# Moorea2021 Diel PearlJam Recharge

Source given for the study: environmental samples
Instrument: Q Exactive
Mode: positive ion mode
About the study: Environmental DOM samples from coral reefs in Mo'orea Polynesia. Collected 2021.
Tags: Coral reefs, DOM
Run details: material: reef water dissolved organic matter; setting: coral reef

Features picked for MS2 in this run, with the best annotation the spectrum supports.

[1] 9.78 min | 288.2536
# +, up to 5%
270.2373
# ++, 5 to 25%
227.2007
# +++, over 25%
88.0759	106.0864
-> Lauryl diethanolamide, CCCCCCCCCCCC(=O)N(CCO)CCO or a close isomer (C16H33NO3, [M+H]+). Confidence 0.99.
Annotated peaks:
227.2007 C14H27O2+ loss of C2H7NO
106.0864 C4H12NO2+
88.0759 C4H10NO+

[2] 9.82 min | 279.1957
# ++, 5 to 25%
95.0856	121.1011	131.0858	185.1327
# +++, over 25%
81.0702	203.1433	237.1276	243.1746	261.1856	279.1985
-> Composition C17H27O3+; not identified further. Confidence 1.00.
Annotated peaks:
279.1985 C17H27O3+ precursor
261.1856 C17H25O2+ loss of H2O
243.1746 C17H23O+ loss of 2 H2O
203.1433 C14H19O+ loss of C3H8O2
185.1327 C14H17+ loss of C3H10O3
131.0858 C10H11+
121.1011 C9H13+
95.0856 C7H11+
81.0702 C6H9+

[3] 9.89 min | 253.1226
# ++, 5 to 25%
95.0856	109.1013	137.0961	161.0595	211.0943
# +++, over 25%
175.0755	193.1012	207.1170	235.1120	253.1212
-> Composition C17H17O2+; not identified further. Confidence 1.00.
Annotated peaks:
253.1212 C17H17O2+ precursor
235.1120 C17H15O+ loss of H2O
207.1170 C16H15+ loss of CH2O2
193.1012 C15H13+ loss of C2H4O2
175.0755 C11H11O2+ loss of C6H6
161.0595 C10H9O2+ loss of C7H8
137.0961 C9H13O+
95.0856 C7H11+

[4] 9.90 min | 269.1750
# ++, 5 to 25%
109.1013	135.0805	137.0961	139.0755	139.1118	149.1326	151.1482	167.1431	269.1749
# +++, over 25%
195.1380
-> Likely formula C15H24O4 ([M+H]+, ion C15H25O4+). Confidence 0.91.
Annotated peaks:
269.1749 C15H25O4+ precursor
195.1380 C12H19O2+ loss of C3H6O2
167.1431 C11H19O+
151.1482 C11H19+
149.1326 C11H17+
139.1118 C9H15O+
139.0755 C8H11O2+
137.0961 C9H13O+
135.0805 C9H11O+
109.1013 C8H13+

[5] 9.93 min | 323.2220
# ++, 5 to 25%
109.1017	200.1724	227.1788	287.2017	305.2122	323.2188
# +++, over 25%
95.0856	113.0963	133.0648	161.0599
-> Composition C19H31O4+; not identified further. Confidence 0.99.
Annotated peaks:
323.2188 C19H31O4+ precursor
305.2122 C19H29O3+ loss of H2O
287.2017 C19H27O2+ loss of 2 H2O
227.1788 C17H23+ loss of C2H8O4
161.0599 C10H9O2+
133.0648 C9H9O+
113.0963 C7H13O+
109.1017 C8H13+
95.0856 C7H11+

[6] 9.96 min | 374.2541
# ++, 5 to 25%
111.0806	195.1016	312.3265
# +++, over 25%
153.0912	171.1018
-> Likely formula C19H32O6 ([M+NH4]+, ion C19H36NO6+). Confidence 0.90.
Annotated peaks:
195.1016 C11H15O3+
171.1018 C9H15O3+
153.0912 C9H13O2+
111.0806 C7H11O+

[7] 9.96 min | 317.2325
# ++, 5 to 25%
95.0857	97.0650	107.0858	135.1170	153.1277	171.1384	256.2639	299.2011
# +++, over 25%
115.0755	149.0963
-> Likely formula C17H32O5 ([M+H]+, ion C17H33O5+). Confidence 0.98.
Annotated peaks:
171.1384 C10H19O2+
153.1277 C10H17O+
149.0963 C10H13O+
135.1170 C10H15+
115.0755 C6H11O2+
107.0858 C8H11+
97.0650 C6H9O+
95.0857 C7H11+

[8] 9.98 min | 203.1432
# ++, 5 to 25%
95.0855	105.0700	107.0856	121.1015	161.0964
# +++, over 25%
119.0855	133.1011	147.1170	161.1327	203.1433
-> Composition C14H19O+; not identified further. Confidence 1.00.
Annotated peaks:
203.1433 C14H19O+ precursor
161.1327 C12H17+ loss of C2H2O
161.0964 C11H13O+ loss of C3H6
147.1170 C11H15+ loss of C3H4O
133.1011 C10H13+ loss of C4H6O
121.1015 C9H13+ loss of C5H6O
119.0855 C9H11+ loss of C5H8O
107.0856 C8H11+ loss of C6H8O
105.0700 C8H9+ loss of C6H10O
95.0855 C7H11+
